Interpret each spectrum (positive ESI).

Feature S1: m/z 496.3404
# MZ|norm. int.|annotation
57.070|3|
60.081|4|C3H10N+
86.096|17|C5H12N+
89.060|7|
104.107|79|C5H14NO+
125.000|6|C2H6O4P+
133.086|3|
184.073|100|C5H15NO4P+
185.077|3|
478.328|6|C24H49NO6P+ loss of H2O
496.341|13|precursor
Lipid: LPC 16:0 (C24H50NO7P, [M+H]+). RT = 155 s

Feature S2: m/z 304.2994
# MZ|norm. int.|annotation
57.070|6|C4H9+
57.935|2|
69.070|4|C5H9+
71.086|4|C5H11+
80.050|18|C5H6N+
91.054|5|C7H7+
95.085|4|C7H11+
126.842|2|
135.116|2|C10H15+
212.238|3|C14H30N+ loss of C7H8
240.873|3|
258.886|11|
281.904|3|
304.299|100|precursor
Composition C21H38N+; not identified further. Confidence 0.99. RT = 158 s

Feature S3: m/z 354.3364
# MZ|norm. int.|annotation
55.055|6|C4H7+
57.070|19|C4H9+
59.050|18|C3H7O+
67.054|3|
69.070|15|C5H9+
71.086|8|C5H11+
73.047|3|
81.070|15|C6H9+
83.086|17|C6H11+
85.065|3|
85.101|3|
87.044|8|C4H7O2+
91.057|8|
95.086|17|C7H11+
97.101|15|C7H13+
101.096|2|
103.075|100|C5H11O2+
109.101|11|C8H13+
111.117|10|C8H15+
119.070|3|
123.117|8|C9H15+
135.117|3|
172.115|2|
218.870|3|
308.900|10|
331.914|3|
337.309|3|
354.337|3|precursor
Composition C22H44NO2+; not identified further. Confidence 0.99. RT = 162 s

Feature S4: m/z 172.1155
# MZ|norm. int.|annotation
57.070|100|C4H9+
58.074|3|
59.991|27|CH2NS+
72.045|12|
83.086|3|
89.071|18|
90.903|4|
116.053|29|C5H10NS+ loss of C4H8
130.061|8|
131.930|2|
148.977|4|
149.940|10|
172.113|2|
Likely formula C9H17NS ([M+H]+, ion C9H18NS+). Confidence 0.97. RT = 163 s.
Structure candidates for C9H17NS [M+H]+, most likely first: CC(C)CCCCCN=C=S (in silico) (0.15); 1-isothiocyanato-2,4,4-trimethylpentane, CC(CN=C=S)CC(C)(C)C (0.09); 2-isothiocyanato-2,4,4-trimethylpentane, CC(C)(C)CC(C)(C)N=C=S (0.07); other (0.69)

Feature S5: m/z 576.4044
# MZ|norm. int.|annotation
57.070|7|C4H9+
59.050|9|C3H7O+
87.044|20|C4H7O2+
163.112|36|C11H15O+
175.112|36|C12H15O+
199.036|5|
213.091|12|C14H13O2+
219.176|36|
268.935|6|
269.154|9|C18H21O2+
297.149|45|C19H21O3+
311.294|7|C20H39O2+
353.211|100|C23H29O3+
409.273|25|C27H37O3+
503.148|6|
Likely formula C37H50O4 ([M+NH4]+, ion C37H54NO4+). Likely class: Benzene and substituted derivatives. Confidence 0.94. RT = 179 s

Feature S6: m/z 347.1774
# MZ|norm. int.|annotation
57.070|40|C4H9+
71.086|3|
90.977|43|
95.049|15|
158.964|3|
235.052|100|C12H12O3P+
236.054|5|
248.090|3|
291.113|63|C16H20O3P+ loss of C4H8
292.117|3|
347.176|24|precursor
Likely formula C20H27O3P ([M+H]+, ion C20H28O3P+). Likely class: Benzene and substituted derivatives. Confidence 0.96. RT = 185 s.
Structure candidates for C20H27O3P [M+H]+, most likely first: CC(C)(C)c1ccc(O[PH](=O)Oc2ccc(C(C)(C)C)cc2)cc1 (in silico) (0.11); bis(4-butan-2-ylphenyl) hydrogen phosphite, CCC(C)c1ccc(OP(O)Oc2ccc(C(C)CC)cc2)cc1 (0.06); bis(3-tert-butylphenyl) hydrogen phosphite, CC(C)(C)c1cccc(OP(O)Oc2cccc(C(C)(C)C)c2)c1 (0.04); CC(C)(C)c1ccccc1O[PH](=O)Oc1ccccc1C(C)(C)C (in silico) (0.03); (4-tert-butylphenoxy)-(4-tert-butylphenyl)phosphinic acid, CC(C)(C)c1ccc(OP(=O)(O)c2ccc(C(C)(C)C)cc2)cc1 (0.03); other (0.73)

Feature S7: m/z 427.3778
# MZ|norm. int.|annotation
57.070|27|C4H9+
63.071|3|
71.086|16|C5H11+
81.070|5|C6H9+
90.976|27|
91.912|5|
121.101|19|C9H13+
139.112|46|C9H15O+
146.077|4|
149.096|4|C10H13O+
180.006|3|
185.117|5|C10H17O3+
203.127|100|C10H19O4+
204.131|5|
268.022|4|
388.208|4|
421.886|4|
Likely formula C26H50O4 ([M+H]+, ion C26H51O4+). Likely class: Fatty Acyls. Confidence 0.97. RT = 204 s.
Structure candidates for C26H50O4 [M+H]+, most likely first: bis (2ethylhexyl) sebacate, CCCCC(CC)COC(=O)CCCCCCCCC(=O)OCC(CC)CCCC (0.30); Dioctyl sebacate, CCCCCCCCOC(=O)CCCCCCCCC(=O)OCCCCCCCC (0.15); bis(6-methylheptyl) decanedioate, CC(C)CCCCCOC(=O)CCCCCCCCC(=O)OCCCCCC(C)C (0.05); bis(2,2,4-trimethylpentyl) decanedioate, CC(C)CC(C)(C)COC(=O)CCCCCCCCC(=O)OCC(C)(C)CC(C)C (0.03); other (0.47)

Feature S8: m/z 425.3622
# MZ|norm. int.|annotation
57.070|56|C4H9+ (*CC(C)C)
59.027|5|
71.086|100|C5H11+ (*CCC(C)C)
76.899|5|
81.070|34|C6H9+
85.101|69|C6H13+ (*CCCC(C)C)
90.977|38|
91.910|6|
109.065|30|C7H9O+
127.076|26|C7H11O2+
155.070|70|C8H11O3+
220.935|8|
251.208|6|
Neutral formula C26H48O4 ([M+H]+); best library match DINCH, SMILES CC(C)CCCCCCOC(=O)C1CCCCC1C(=O)OCCCCCCC(C)C. RT = 207 s

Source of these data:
MS platform: Q Exactive
Sample metadata: method: C18 RP-UHPLC positive, Q Exactive; run type: blank
Data set: cheese cultures - Jan 2018
Repository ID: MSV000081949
